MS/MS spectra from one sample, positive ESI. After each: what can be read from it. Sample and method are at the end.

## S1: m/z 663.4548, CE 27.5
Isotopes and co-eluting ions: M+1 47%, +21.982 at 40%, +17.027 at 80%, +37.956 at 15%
[{55.030, 41} {57.071, 33} {97.007, 47} {383.141, 41} [C22H24O4P+] {439.204, 269} [C26H32O4P+] {495.267, 1000} [C30H40O4P+ loss of C12H24] {499.261, 23} {551.330, 379} [C34H48O4P+ loss of C8H16] {555.325, 103} {607.392, 88} [C38H56O4P+ loss of C4H8] {611.389, 46}]
Call: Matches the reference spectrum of Tris(2,4-di-tert-butylphenyl)phosphate. Formula C42H63O4P, ion [M+H]+, structure CC(C)(C)c1ccc(OP(=O)(Oc2ccc(C(C)(C)C)cc2C(C)(C)C)Oc2ccc(C(C)(C)C)cc2C(C)(C)C)c(C(C)(C)C)c1. RT 14.7 min.

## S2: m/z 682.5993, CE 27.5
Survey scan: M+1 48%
[{57.071, 400} [C4H9+] {67.055, 189} [C5H7+] {71.086, 183} [C5H11+] {95.086, 267} [C7H11+] {97.007, 338} {97.102, 229} [C7H13+] {109.102, 390} [C8H13+] {127.112, 438} [C8H15O+] {158.964, 194} {216.923, 1000} {226.952, 682} {411.348, 721} [C25H47O4+] {437.364, 654} [C27H49O4+] {521.457, 639} [C33H61O4+ loss of C8H19NO2]]
Call: Lipid: TG 38:1 (C41H76O6, [M+NH4]+). RT 14.7 min.

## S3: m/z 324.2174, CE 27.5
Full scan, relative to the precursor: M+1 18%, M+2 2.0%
[{57.071, 403} [C4H9+] {59.050, 316} [C3H7O+] {87.045, 197} [C4H7O2+] {89.060, 398} {97.005, 468} {97.009, 491} {101.060, 311} [C5H9O2+] {101.097, 259} [C6H13O+] {115.076, 137} [C6H11O2+] {120.004, 127} {145.123, 218} [C8H17O2+ loss of C10H13NO2] {149.024, 1000} [C8H5O3+ loss of C10H25NO] {209.081, 163} [C11H13O4+ loss of C7H17N] {228.765, 189}]
Call: Composition C18H30NO4+; not identified further. Estimated probability 0.96. RT 14.7 min.
Ranked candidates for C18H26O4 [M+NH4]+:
- 2-O-heptyl 1-O-propyl benzene-1,2-dicarboxylate, CCCCCCCOC(=O)c1ccccc1C(=O)OCCC 0.16
- CCCOC(=O)c1ccccc1C(=O)OC(C(C)C)C(C)C 0.06
- 4-O-heptyl 1-O-propyl benzene-1,4-dicarboxylate, CCCCCCCOC(=O)c1ccc(C(=O)OCCC)cc1 0.05
- 3-O-heptyl 1-O-propyl benzene-1,3-dicarboxylate, CCCCCCCOC(=O)c1cccc(C(=O)OCCC)c1 0.03
- something else 0.70

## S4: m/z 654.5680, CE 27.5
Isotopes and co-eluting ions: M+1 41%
[{57.071, 124} [C4H9+] {71.050, 301} [C4H7O+] {71.086, 129} [C5H11+] {81.071, 201} [C6H9+] {83.086, 154} [C6H11+] {89.060, 124} {95.086, 223} [C7H11+] {97.102, 143} [C7H13+] {109.102, 134} [C8H13+] {123.117, 132} [C9H15+] {237.222, 148} [C16H29O+] {381.301, 1000} [C23H41O4+] {383.316, 632} [C23H43O4+] {549.489, 511} [C35H65O4+ loss of C4H11NO2]]
Call: Level 3: TG 36:1 | C39H72O6 | [M+NH4]+. RT 14.8 min.

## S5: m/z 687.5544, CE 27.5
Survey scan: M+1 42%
[{57.071, 82} [C4H9+] {66.030, 109} {69.071, 39} [C5H9+] {81.071, 37} [C6H9+] {97.007, 44} {109.102, 67} [C8H13+] {127.112, 67} [C8H15O+] {411.347, 180} {433.330, 128} [C25H46NaO4+] {437.364, 185} {459.345, 198} [C27H48NaO4+] {521.457, 174} {543.440, 150} [C33H60NaO4+ loss of C8H16O2] {687.555, 1000} [C41H76NaO6+ precursor]]
Call: Ion formula probably C41H76NaO6+. RT 14.8 min.

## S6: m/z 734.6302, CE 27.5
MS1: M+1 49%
[{67.055, 175} [C5H7+] {69.071, 227} [C5H9+] {81.071, 309} [C6H9+] {83.086, 339} [C6H11+] {95.086, 283} [C7H11+] {97.102, 274} [C7H13+] {109.102, 252} [C8H13+] {111.117, 152} [C8H15+] {121.102, 369} [C9H13+] {135.117, 252} [C10H15+] {209.190, 183} [C14H25O+] {463.379, 617} [C29H51O4+] {491.411, 1000} [C31H55O4+] {519.442, 537} [C33H59O4+]]
Call: Level 3: TG 42:3 | C45H80O6 | [M+NH4]+. RT 14.8 min.

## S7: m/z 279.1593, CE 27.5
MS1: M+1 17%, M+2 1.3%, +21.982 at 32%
[{57.071, 206} [C4H9+] {149.024, 1000} [C8H5O3+ loss of C8H18O] {167.034, 60} [C8H7O4+ loss of C8H16] {191.071, 167} [C11H11O3+ loss of C5H12O] {209.081, 220} [C11H13O4+ loss of C5H10]]
Call: C16H23O4+; most likely C16H22O4 as [M+H]+. No structure assigned. Likely class: Benzene and substituted derivatives. Estimated probability 0.96. RT 14.8 min.
Ranked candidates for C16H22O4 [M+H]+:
- 2-O-pentan-2-yl 1-O-propyl benzene-1,2-dicarboxylate, CCCOC(=O)c1ccccc1C(=O)OC(C)CCC 0.06
- Dibutyl phthalate, CCCCOC(=O)c1ccccc1C(=O)OCCCC 0.04
- Diisobutyl phthalate, CC(C)COC(=O)c1ccccc1C(=O)OCC(C)C 0.03
- something else 0.87

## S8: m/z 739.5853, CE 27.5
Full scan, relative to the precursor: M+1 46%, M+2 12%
[{81.071, 48} [C6H9+] {83.086, 66} [C6H11+] {97.007, 96} {97.102, 71} [C7H13+] {109.102, 48} [C8H13+] {121.102, 69} [C9H13+] {209.191, 47} [C14H25O+] {463.379, 121} {485.362, 159} [C29H50NaO4+] {491.411, 151} {513.393, 212} [C31H54NaO4+] {519.442, 137} {541.423, 144} [C33H58NaO4+ loss of C12H22O2] {739.586, 1000} [C45H80NaO6+ precursor]]
Call: C45H80NaO6+; most likely C45H80O6 as [M+Na]+. No structure assigned. Estimated probability 0.98. RT 14.8 min.

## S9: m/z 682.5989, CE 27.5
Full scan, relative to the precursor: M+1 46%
[{57.071, 593} [C4H9+] {71.086, 211} [C5H11+] {81.071, 263} [C6H9+] {83.086, 208} [C6H11+] {95.086, 337} [C7H11+] {109.102, 359} [C8H13+] {121.102, 180} [C9H13+] {127.112, 496} [C8H15O+] {135.117, 177} [C10H15+] {409.332, 669} [C25H45O4+] {411.348, 585} [C25H47O4+] {437.364, 636} [C27H49O4+] {439.379, 437} [C27H51O4+] {521.458, 1000} [C33H61O4+ loss of C8H19NO2]]
Call: Lipid: TG 38:1 (C41H76O6, [M+NH4]+). RT 14.9 min.

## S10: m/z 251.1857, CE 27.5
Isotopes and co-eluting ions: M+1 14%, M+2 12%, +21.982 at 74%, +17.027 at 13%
[{57.034, 71} [C3H5O+ loss of C9H22O4] {59.050, 1000} [C3H7O+ loss of C9H20O4] {83.086, 48} [C6H11+ loss of C6H16O5] {89.060, 101} [C4H9O2+ loss of C8H18O3] {95.050, 42} [C6H7O+ loss of C6H20O4] {97.008, 39} {98.985, 640} {101.097, 304} [C6H13O+ loss of C6H14O4] {117.091, 217} [C6H13O2+ loss of C6H14O3] {137.096, 50} [C9H13O+ loss of C3H14O4] {149.024, 68} {153.070, 69} {159.042, 161} {191.105, 39}]
Call: C12H27O5+; most likely C12H26O5 as [M+H]+. No structure assigned. Estimated probability 0.98. RT 14.9 min.
Ranked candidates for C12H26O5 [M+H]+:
- Tetrapropylene glycol, CC(O)COC(C)COC(C)COC(C)CO 0.31
- 1-[2-[2-(2-hydroxypropoxy)propoxy]propoxy]propan-2-ol, CC(O)COCC(C)OCC(C)OCC(C)O 0.06
- 3-[3-[3-(3-hydroxypropoxy)propoxy]propoxy]propan-1-ol, OCCCOCCCOCCCOCCCO 0.05
- CC(O)COC(C)COCC(C)OCC(C)O 0.03
- something else 0.55

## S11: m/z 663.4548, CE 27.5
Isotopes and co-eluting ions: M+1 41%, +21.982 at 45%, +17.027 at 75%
[{55.030, 44} {57.071, 41} {97.005, 20} {97.009, 25} {383.142, 24} [C22H24O4P+] {439.204, 261} [C26H32O4P+] {495.267, 1000} [C30H40O4P+ loss of C12H24] {499.262, 20} {551.330, 389} [C34H48O4P+ loss of C8H16] {555.325, 93} {607.392, 67} [C38H56O4P+ loss of C4H8] {611.390, 42}]
Call: Tris(2,4-di-tert-butylphenyl)phosphate, C42H63O4P, [M+H]+, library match (level 2). SMILES CC(C)(C)c1ccc(OP(=O)(Oc2ccc(C(C)(C)C)cc2C(C)(C)C)Oc2ccc(C(C)(C)C)cc2C(C)(C)C)c(C(C)(C)C)c1. RT 14.9 min.

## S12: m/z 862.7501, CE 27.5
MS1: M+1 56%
[{67.055, 281} [C5H7+] {81.071, 583} [C6H9+] {83.086, 368} [C6H11+] {95.086, 619} [C7H11+] {97.102, 385} [C7H13+] {109.102, 416} [C8H13+] {121.102, 342} [C9H13+] {135.117, 369} [C10H15+] {237.222, 271} [C16H29O+] {311.259, 268} [C19H35O3+] {547.474, 1000} [C35H63O4+] {573.489, 868} [C37H65O4+] {575.505, 276} [C37H67O4+] {591.498, 441} [C37H67O5+]]
Call: Ion formula probably C53H100NO7+. RT 14.9 min.

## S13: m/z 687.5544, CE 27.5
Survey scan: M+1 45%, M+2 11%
[{57.071, 47} [C4H9+] {71.086, 69} [C5H11+] {81.071, 41} [C6H9+] {95.086, 52} [C7H11+] {99.081, 74} [C6H11O+] {109.102, 46} [C8H13+] {409.332, 229} {411.348, 114} {431.314, 189} [C25H44NaO4+] {433.330, 90} [C25H46NaO4+] {521.458, 41} {549.489, 153} {571.471, 114} [C35H64NaO4+ loss of C6H12O2] {687.555, 1000} [C41H76NaO6+ precursor]]
Call: C41H76NaO6+; most likely C41H76O6 as [M+Na]+. No structure assigned. Estimated probability 0.99. RT 14.9 min.

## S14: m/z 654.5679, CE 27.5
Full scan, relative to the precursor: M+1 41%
[{57.071, 134} [C4H9+] {71.050, 308} [C4H7O+] {71.086, 106} [C5H11+] {81.071, 151} [C6H9+] {83.086, 170} [C6H11+] {89.060, 129} {95.086, 168} [C7H11+] {97.102, 105} [C7H13+] {109.102, 144} [C8H13+] {135.117, 119} [C10H15+] {237.222, 135} [C16H29O+] {381.301, 1000} [C23H41O4+] {383.316, 616} [C23H43O4+] {549.489, 400} [C35H65O4+ loss of C4H11NO2]]
Call: C39H76NO6+; most likely C39H72O6 as [M+NH4]+. No structure assigned. Estimated probability 0.98. RT 15.0 min.

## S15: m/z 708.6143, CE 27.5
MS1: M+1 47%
[{71.086, 222} [C5H11+] {81.071, 256} [C6H9+] {83.086, 231} [C6H11+] {95.086, 254} [C7H11+] {97.102, 180} [C7H13+] {99.081, 252} [C6H11O+] {109.102, 180} [C8H13+] {121.102, 179} [C9H13+] {135.117, 322} [C10H15+] {409.332, 525} [C25H45O4+] {437.363, 1000} [C27H49O4+] {463.379, 245} [C29H51O4+] {521.458, 212} [C33H61O4+ loss of C10H21NO2] {575.505, 344} [C37H67O4+ loss of C6H15NO2]]
Call: [M+NH4]+ of TG 40:2, C43H78O6 (rule-based lipid annotation). RT 15.0 min.

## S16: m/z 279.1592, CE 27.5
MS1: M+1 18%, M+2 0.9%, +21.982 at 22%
[{57.071, 197} [C4H9+] {149.024, 1000} [C8H5O3+ loss of C8H18O] {167.034, 61} [C8H7O4+ loss of C8H16] {191.071, 145} [C11H11O3+ loss of C5H12O] {209.081, 198} [C11H13O4+ loss of C5H10]]
Call: C16H23O4+; most likely C16H22O4 as [M+H]+. No structure assigned. Likely class: Benzene and substituted derivatives. Estimated probability 0.96. RT 15.0 min.
Ranked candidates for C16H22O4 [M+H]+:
- 2-O-pentan-2-yl 1-O-propyl benzene-1,2-dicarboxylate, CCCOC(=O)c1ccccc1C(=O)OC(C)CCC 0.06
- Dibutyl phthalate, CCCCOC(=O)c1ccccc1C(=O)OCCCC 0.04
- Diisobutyl phthalate, CC(C)COC(=O)c1ccccc1C(=O)OCC(C)C 0.03
- something else 0.87

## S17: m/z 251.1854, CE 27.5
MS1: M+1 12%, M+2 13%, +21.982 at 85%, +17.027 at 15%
[{57.034, 72} [C3H5O+ loss of C9H22O4] {59.050, 1000} [C3H7O+ loss of C9H20O4] {75.045, 55} [C3H7O2+ loss of C9H20O3] {83.086, 55} [C6H11+ loss of C6H16O5] {89.060, 102} [C4H9O2+ loss of C8H18O3] {95.050, 56} [C6H7O+ loss of C6H20O4] {98.985, 691} {101.097, 347} [C6H13O+ loss of C6H14O4] {117.091, 197} [C6H13O2+ loss of C6H14O3] {119.107, 38} {137.096, 38} {149.024, 66} {153.070, 79} {159.042, 182}]
Call: C12H27O5+; most likely C12H26O5 as [M+H]+. No structure assigned. Estimated probability 0.98. RT 15.1 min.
Ranked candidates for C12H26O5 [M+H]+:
- Tetrapropylene glycol, CC(O)COC(C)COC(C)COC(C)CO 0.31
- 1-[2-[2-(2-hydroxypropoxy)propoxy]propoxy]propan-2-ol, CC(O)COCC(C)OCC(C)OCC(C)O 0.06
- 3-[3-[3-(3-hydroxypropoxy)propoxy]propoxy]propan-1-ol, OCCCOCCCOCCCOCCCO 0.05
- CC(O)COC(C)COCC(C)OCC(C)O 0.03
- something else 0.55

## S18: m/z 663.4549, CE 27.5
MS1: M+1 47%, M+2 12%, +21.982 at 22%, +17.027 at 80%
[{55.030, 44} {57.071, 33} {97.006, 30} {97.009, 26} {383.142, 31} [C22H24O4P+] {439.204, 265} [C26H32O4P+] {495.267, 1000} [C30H40O4P+ loss of C12H24] {499.263, 30} {551.330, 383} [C34H48O4P+ loss of C8H16] {555.324, 115} {607.392, 71} [C38H56O4P+ loss of C4H8] {611.387, 52}]
Call: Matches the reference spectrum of Tris(2,4-di-tert-butylphenyl)phosphate. Formula C42H63O4P, ion [M+H]+, structure CC(C)(C)c1ccc(OP(=O)(Oc2ccc(C(C)(C)C)cc2C(C)(C)C)Oc2ccc(C(C)(C)C)cc2C(C)(C)C)c(C(C)(C)C)c1. RT 15.1 min.

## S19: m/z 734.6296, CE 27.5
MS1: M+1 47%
[{67.055, 201} [C5H7+] {69.071, 165} [C5H9+] {81.071, 227} [C6H9+] {83.086, 181} [C6H11+] {95.086, 203} [C7H11+] {97.102, 181} [C7H13+] {107.086, 117} [C8H11+] {109.102, 135} [C8H13+] {121.102, 207} [C9H13+] {135.117, 440} [C10H15+] {237.222, 177} [C16H29O+] {463.379, 1000} [C29H51O4+] {491.411, 123} [C31H55O4+] {547.473, 408} [C35H63O4+ loss of C10H21NO2]]
Call: triacylglycerol; TG 42:3; C45H80O6; [M+NH4]+. RT 15.1 min.

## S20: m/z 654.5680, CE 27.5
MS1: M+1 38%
[{57.071, 125} [C4H9+] {71.050, 322} [C4H7O+] {71.086, 130} [C5H11+] {81.071, 191} [C6H9+] {83.086, 137} [C6H11+] {89.060, 155} {95.086, 209} [C7H11+] {109.102, 139} [C8H13+] {123.117, 130} [C9H15+] {135.117, 116} [C10H15+] {237.222, 175} [C16H29O+] {381.301, 1000} [C23H41O4+] {383.316, 616} [C23H43O4+] {549.489, 363} [C35H65O4+ loss of C4H11NO2]]
Call: C39H76NO6+; most likely C39H72O6 as [M+NH4]+. No structure assigned. Estimated probability 0.98. RT 15.1 min.

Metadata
Source: Homo sapiens
MS platform: Thermo Q Exactive Orbitrap
Extract: hexane phase
Material: Adipocyte spheroids
Method: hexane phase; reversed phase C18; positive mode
Strain: TERT-hWA
Time: day 12
Treatment: adipogenic differentiation cocktail
Title: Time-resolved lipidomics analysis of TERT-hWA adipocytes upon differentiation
